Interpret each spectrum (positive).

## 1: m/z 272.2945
55.0541 [36] (C4H7+)
57.0697 [33] (C4H9+)
58.0650 [2]
69.0697 [100] (C5H9+)
71.0853 [17] (C5H11+)
81.0698 [4] (C6H9+)
83.0852 [75] (C6H11+)
85.1009 [11] (C6H13+)
95.0851 [3]
97.1008 [63] (C7H13+)
111.1164 [25] (C8H15+)
125.1313 [3]
255.2675 [26] (C17H35O+ (NH3 lost))
Assignment: Ion formula C17H38NO+; adduct and structure open. (p = 0.94). Eluted at 19.9 min.

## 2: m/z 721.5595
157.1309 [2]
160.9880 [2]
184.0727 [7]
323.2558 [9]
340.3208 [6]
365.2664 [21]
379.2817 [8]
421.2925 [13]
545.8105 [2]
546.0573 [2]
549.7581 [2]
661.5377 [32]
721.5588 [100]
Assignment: Unassigned. Eluted at 20.2 min.

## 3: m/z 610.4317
69.0700 [2]
71.0857 [2]
83.0855 [3]
85.0285 [2]
85.1013 [2]
97.1012 [4]
111.1168 [5] (C8H15+)
112.1205 [1]
125.1325 [2]
141.0182 [6] (C6H5O4+)
142.0218 [1]
151.0754 [100] (C9H11O2+)
152.0787 [38]
175.0755 [7] (C11H11O2+)
176.0791 [3]
355.0694 [2]
356.0709 [2]
417.3729 [6] (C28H49O2+)
418.3761 [26]
442.3758 [2]
483.3785 [10]
558.3856 [2]
Assignment: Likely formula C34H56O8 ([M+NH4]+, ion C34H60NO8+). Likely class: Prenol lipids. (p = 0.94). Eluted at 20.1 min.
Ranked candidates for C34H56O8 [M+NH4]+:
  Cc1c(OC2OC(C(=O)O)C(O)C(O)C2O)cc2c(c1C)OC(C)(CCCC(C)CCCC(C)CCCC(C)C)CC2 (in silico) 11%
  something else 89%

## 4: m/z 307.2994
55.0177 [12] (C3H3O+)
55.0540 [7] (C4H7+)
57.0697 [21] (C4H9+)
67.0540 [7] (C5H7+)
69.0332 [9] (C4H5O+)
69.0696 [33] (C5H9+)
71.0852 [9] (C5H11+)
81.0696 [16] (C6H9+)
83.0489 [7] (C5H7O+)
83.0852 [24] (C6H11+)
93.0696 [11] (C7H9+)
95.0852 [15] (C7H11+)
97.0644 [14] (C6H9O+)
107.0851 [13] (C8H11+)
109.1007 [12] (C8H13+)
121.0281 [9]
135.1165 [7] (C10H15+)
153.1268 [34] (C10H17O+)
181.1582 [8] (C12H21O+)
195.1740 [7] (C13H23O+)
209.1893 [13] (C14H25O+ (C7H14 lost))
307.2993 [100] (C21H39O+ precursor)
Assignment: Ion formula C21H39O+; adduct and structure open. (p = 0.99). Eluted at 19.9 min.

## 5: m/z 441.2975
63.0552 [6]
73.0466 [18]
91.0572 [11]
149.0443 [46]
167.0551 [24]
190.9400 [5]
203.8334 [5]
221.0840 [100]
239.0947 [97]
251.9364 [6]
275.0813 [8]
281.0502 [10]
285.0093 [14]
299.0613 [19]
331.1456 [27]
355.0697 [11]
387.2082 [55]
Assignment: Unknown. Eluted at 20.3 min.

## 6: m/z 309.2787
57.0333 [8] (C3H5O+)
57.0697 [16] (C4H9+)
59.0490 [100] (C3H7O+)
69.0696 [14] (C5H9+)
81.0696 [10] (C6H9+)
83.0853 [12] (C6H11+)
85.0164 [5]
95.0853 [15] (C7H11+)
97.1015 [8] (C7H13+)
107.0859 [6] (C8H11+)
109.1010 [11] (C8H13+)
111.9526 [5]
115.1255 [5]
117.0910 [7] (C6H13O2+)
121.1017 [5] (C9H13+)
123.0236 [23]
123.1164 [8] (C9H15+)
135.1164 [5] (C10H15+)
137.1323 [6] (C10H17+)
145.8906 [5]
194.9070 [5]
234.7767 [5]
Assignment: Ion formula C20H37O2+; adduct and structure open. (p = 0.99). Eluted at 20.3 min.

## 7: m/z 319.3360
55.0541 [9] (C4H7+)
57.0698 [8] (C4H9+)
67.0541 [24] (C5H7+)
69.0697 [15] (C5H9+)
71.0853 [5] (C5H11+)
79.0539 [2]
81.0696 [100] (C6H9+)
83.0853 [15] (C6H11+)
85.1010 [3]
93.0694 [1]
95.0852 [88] (C7H11+)
97.1009 [19] (C7H13+)
109.1008 [44] (C8H13+)
111.1165 [8] (C8H15+)
123.1165 [19] (C9H15+)
125.1322 [2]
137.1320 [7] (C10H17+)
151.1474 [3]
319.3361 [9] (C23H43+ precursor)
Assignment: Ion formula C23H43+; adduct and structure open. (p = 0.99). Eluted at 19.7 min.

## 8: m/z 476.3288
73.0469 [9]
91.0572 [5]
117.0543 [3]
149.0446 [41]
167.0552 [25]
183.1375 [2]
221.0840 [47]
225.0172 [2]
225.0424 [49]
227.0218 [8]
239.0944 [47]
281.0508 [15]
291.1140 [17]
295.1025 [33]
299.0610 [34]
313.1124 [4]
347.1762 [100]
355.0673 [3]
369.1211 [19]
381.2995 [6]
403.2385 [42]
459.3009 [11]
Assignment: No annotation. Eluted at 19.8 min.

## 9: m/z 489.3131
265.0623 [5] (C13H14O4P+)
321.1249 [30] (C17H22O4P+)
377.1876 [100] (C21H30O4P+)
433.2497 [23] (C25H38O4P+ (C4H8 lost))
489.3125 [3] (C29H46O4P+ precursor)
Assignment: Likely formula C29H45O4P ([M+H]+, ion C29H46O4P+). (p = 0.92). Eluted at 19.7 min.
Ranked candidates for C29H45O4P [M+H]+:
  bis(2,4-ditert-butylphenyl) methyl phosphate, COP(=O)(Oc1ccc(C(C)(C)C)cc1C(C)(C)C)Oc1ccc(C(C)(C)C)cc1C(C)(C)C 20%
  something else 80%

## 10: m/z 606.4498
84.8898 [3]
86.0963 [5] (C5H12N+)
104.1067 [71] (C5H14NO+)
105.1102 [12]
124.9994 [3]
167.0543 [3]
184.0732 [100] (C5H15NO4P+)
185.0767 [17]
221.0855 [3]
225.0428 [5]
239.0952 [7]
299.0616 [4]
589.4493 [4]
Assignment: Lipid: LPC 24:1 (C32H64NO7P, [M+H]+). Double-bond position and branching are not determined. Eluted at 20.2 min.

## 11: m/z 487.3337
157.1219 [1]
263.0832 [2]
319.1458 [16] (C18H24O3P+)
375.2086 [100] (C22H32O3P+)
431.2712 [32] (C26H40O3P+ (C4H8 lost))
487.3339 [6] (C30H48O3P+ precursor)
Assignment: Likely formula C30H47O3P ([M+H]+, ion C30H48O3P+). (p = 0.98). Eluted at 20.2 min.
Ranked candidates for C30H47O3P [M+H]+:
  CCP(=O)(Oc1ccc(C(C)(C)C)cc1C(C)(C)C)Oc1ccc(C(C)(C)C)cc1C(C)(C)C (in silico) 8%
  bis(2,4-ditert-butyl-6-methylphenyl) hydrogen phosphite, Cc1cc(C(C)(C)C)cc(C(C)(C)C)c1OP(O)Oc1c(C)cc(C(C)(C)C)cc1C(C)(C)C 6%
  bis(2,4-ditert-butylphenyl) ethyl phosphite, CCOP(Oc1ccc(C(C)(C)C)cc1C(C)(C)C)Oc1ccc(C(C)(C)C)cc1C(C)(C)C 4%
  bis(2,6-ditert-butyl-4-methylphenyl) hydrogen phosphite, Cc1cc(C(C)(C)C)c(OP(O)Oc2c(C(C)(C)C)cc(C)cc2C(C)(C)C)c(C(C)(C)C)c1 4%
  something else 78%

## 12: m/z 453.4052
69.0694 [1]
88.0754 [15] (C4H10NO+)
95.0852 [2]
142.0857 [100] (C7H12NO2+)
149.0229 [2]
312.3260 [52] (C20H42NO+)
312.3679 [2]
326.1773 [1]
Assignment: Formula C27H52N2O3 ([M+H]+), rings plus double bonds: 3. No structure assigned. Eluted at 19.9 min.

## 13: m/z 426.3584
57.0700 [3]
58.0653 [3]
67.0544 [3]
81.0699 [15] (C6H9+)
84.0807 [7] (C5H10N+)
95.0857 [4] (C7H11+)
102.0913 [8] (C5H12NO+)
113.0597 [26] (C6H9O2+)
123.1169 [49] (C9H15+)
131.0703 [29] (C6H11O3+)
140.1433 [15] (C9H18N+)
145.0497 [6] (C6H9O4+)
184.1332 [23] (C10H18NO2+)
202.1074 [65] (C9H16NO4+)
228.1229 [5] (C11H18NO4+)
229.0020 [4]
311.2943 [41] (C20H39O2+)
324.2171 [8]
326.2692 [100] (C19H36NO3+)
339.2781 [3]
341.2439 [10]
368.3525 [34] (C23H46NO2+ (C2H2O2 lost))
Assignment: Ion formula probably C25H48NO4+. (p = 0.69). Eluted at 19.7 min.

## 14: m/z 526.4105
67.0544 [2]
69.0701 [2]
71.0856 [7] (C5H11+)
81.0700 [5] (C6H9+)
83.0856 [6] (C6H11+)
85.1012 [3]
95.0856 [10] (C7H11+)
97.1011 [4]
100.1121 [2]
104.1071 [4]
109.1012 [7] (C8H13+)
123.1168 [5] (C9H15+)
133.0857 [2]
137.1324 [3]
153.0909 [3]
169.0859 [15] (C9H13O3+)
184.0733 [3]
197.0809 [7] (C10H13O4+)
197.1534 [5] (C12H21O2+)
225.1485 [39] (C13H21O3+)
239.2369 [15] (C16H31O+)
271.1540 [100] (C14H23O5+)
Assignment: Ion formula C30H56NO6+; adduct and structure open. (p = 0.97). Eluted at 19.8 min.

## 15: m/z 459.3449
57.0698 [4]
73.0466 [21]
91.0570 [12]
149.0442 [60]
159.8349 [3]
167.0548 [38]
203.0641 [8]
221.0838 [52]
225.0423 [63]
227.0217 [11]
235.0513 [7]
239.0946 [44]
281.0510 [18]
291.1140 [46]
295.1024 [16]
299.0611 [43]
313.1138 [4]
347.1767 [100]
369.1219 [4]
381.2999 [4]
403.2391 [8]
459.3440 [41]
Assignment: Unknown. Eluted at 20.1 min.

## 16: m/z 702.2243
69.0695 [20] (C5H9+)
71.0854 [3]
74.0233 [9]
83.0851 [17] (C6H11+)
85.1011 [2]
97.1007 [17] (C7H13+)
111.1163 [11] (C8H15+)
112.0753 [2]
125.1319 [3]
126.0906 [2]
140.1063 [4]
154.1222 [3]
168.1382 [2]
184.0721 [2]
198.2209 [24] (C13H28N+)
224.2001 [13] (C14H26NO+)
242.2097 [3]
355.0697 [3]
490.0453 [100] (C17H16NO16+)
534.0349 [29] (C18H16NO18+)
658.2319 [3]
702.2214 [10] (C30H40NO18+ precursor)
Assignment: Formula only (level 4): ion C30H40NO18+; adduct uncertain. Eluted at 19.6 min.

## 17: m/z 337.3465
55.0543 [6] (C4H7+)
57.0698 [13] (C4H9+)
67.0542 [8] (C5H7+)
69.0698 [20] (C5H9+)
71.0854 [19] (C5H11+)
79.0542 [5] (C6H7+)
81.0697 [100] (C6H9+)
83.0853 [23] (C6H11+)
85.1010 [4] (C6H13+)
95.0853 [27] (C7H11+)
97.1010 [19] (C7H13+)
99.0801 [10] (C6H11O+)
109.1008 [23] (C8H13+)
111.1164 [8] (C8H15+)
123.1164 [10] (C9H15+)
133.9282 [3]
137.1325 [4]
151.1464 [3]
200.1361 [4]
Assignment: Ion formula C23H45O+; adduct and structure open. (p = 0.94). Eluted at 20.1 min.

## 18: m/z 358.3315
55.0178 [5] (C3H3O+)
55.0542 [2]
57.0698 [100] (C4H9+)
62.0235 [7] (CH4NO2+)
69.0698 [5] (C5H9+)
71.0853 [91] (C5H11+)
81.0697 [3]
83.0853 [7] (C6H11+)
85.1010 [71] (C6H13+)
97.1009 [8] (C7H13+)
99.0437 [95] (C5H7O2+)
99.1166 [3]
111.1164 [4] (C8H15+)
128.1071 [2]
170.1536 [3]
177.1269 [3]
225.1119 [3]
269.1378 [7]
296.2943 [8] (C19H38NO+ (C2H6O2 lost))
314.3053 [42] (C19H40NO2+ (C2H4O lost))
340.3206 [11] (C21H42NO2+ (H2O lost))
358.3283 [4] (C21H44NO3+ precursor)
Assignment: Likely formula C21H43NO3 ([M+H]+, ion C21H44NO3+). (p = 0.90). Eluted at 19.8 min.

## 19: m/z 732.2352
69.0698 [16] (C5H9+)
81.0697 [33] (C6H9+)
83.0853 [15] (C6H11+)
84.0805 [6]
95.0854 [56] (C7H11+)
97.1012 [24] (C7H13+)
98.0599 [6]
109.1010 [34] (C8H13+)
111.1166 [9] (C8H15+)
112.0754 [10]
123.1167 [22] (C9H15+)
137.1321 [13] (C10H17+)
140.1069 [12]
154.1222 [10] (C9H16NO+)
170.8857 [5]
184.0735 [12] (C9H12O4+•)
210.2217 [41] (C14H28N+)
236.2008 [61] (C15H26NO+)
254.2115 [100] (C15H28NO2+)
340.1249 [5]
625.7374 [5]
Assignment: Level 4: C31H42NO19+. Eluted at 19.7 min.

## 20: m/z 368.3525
57.0699 [3]
71.0855 [1]
84.0807 [17] (C5H10N+)
95.0854 [1]
102.0913 [100] (C5H12NO+)
311.2939 [76] (C20H39O2+ (C3H7N lost))
311.3258 [1]
368.3515 [68] (C23H46NO2+ precursor)
Assignment: Ion formula probably C23H46NO2+. (p = 0.80). Eluted at 20.0 min.

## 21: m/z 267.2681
55.0542 [11] (C4H7+)
57.0698 [28] (C4H9+)
66.0568 [2]
67.0541 [15] (C5H7+)
67.0575 [3]
69.0698 [18] (C5H9+)
71.0490 [100] (C4H7O+)
71.0853 [7] (C5H11+)
81.0697 [17] (C6H9+)
83.0854 [13] (C6H11+)
85.0647 [6] (C5H9O+)
85.1010 [6] (C6H13+)
95.0854 [36] (C7H11+)
97.1010 [11] (C7H13+)
98.9843 [5]
99.0802 [4] (C6H11O+)
109.1010 [16] (C8H13+)
120.9930 [3]
121.1009 [3]
123.1169 [4]
229.1151 [3]
Assignment: Likely formula C18H34O ([M+H]+, ion C18H35O+). (p = 0.83). Eluted at 19.8 min.

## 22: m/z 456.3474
57.0701 [6] (C4H9+)
134.9971 [3]
139.9511 [3]
187.0754 [100] (C12H11O2+)
215.0702 [56] (C13H11O3+)
243.1379 [6] (C16H19O2+)
271.1331 [68] (C17H19O3+)
327.1962 [11]
342.2899 [3]
Assignment: Ion formula probably C29H46NO3+. (p = 0.79). Eluted at 19.9 min.

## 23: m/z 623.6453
125.9120 [3]
202.9015 [3]
312.3257 [100] (C20H42NO+)
484.4123 [4]
521.3141 [7]
Assignment: Ion formula C40H83N2O2+; adduct and structure open. (p = 0.92). Eluted at 20.0 min.

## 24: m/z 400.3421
57.0697 [2]
62.0234 [2]
71.0852 [1]
87.0437 [100] (C4H7O2+)
105.0542 [15] (C4H9O3+)
270.3149 [3]
314.3051 [40] (C19H40NO2+ (C4H6O2 lost))
Assignment: Ion formula C23H46NO4+; adduct and structure open. (p = 0.99). Eluted at 19.8 min.

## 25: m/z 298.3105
47.0320 [6]
55.0541 [5] (C4H7+)
57.0697 [100] (C4H9+)
58.0730 [30]
67.0541 [5] (C5H7+)
69.0698 [10] (C5H9+)
71.0853 [56] (C5H11+)
72.0886 [19]
81.0696 [9] (C6H9+)
83.0853 [9] (C6H11+)
85.1009 [32] (C6H13+)
86.1042 [14]
88.0756 [3]
95.0852 [9] (C7H11+)
97.1007 [8] (C7H13+)
109.1008 [6] (C8H13+)
111.1163 [4]
119.0848 [3]
123.1168 [3]
133.1011 [2]
281.0513 [8]
283.0284 [3]
Assignment: Ion formula C19H40NO+; adduct and structure open. (p = 1.00). Eluted at 19.9 min.

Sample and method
Species: Homo sapiens
Acquired on: Orbitrap Eclipse
Material: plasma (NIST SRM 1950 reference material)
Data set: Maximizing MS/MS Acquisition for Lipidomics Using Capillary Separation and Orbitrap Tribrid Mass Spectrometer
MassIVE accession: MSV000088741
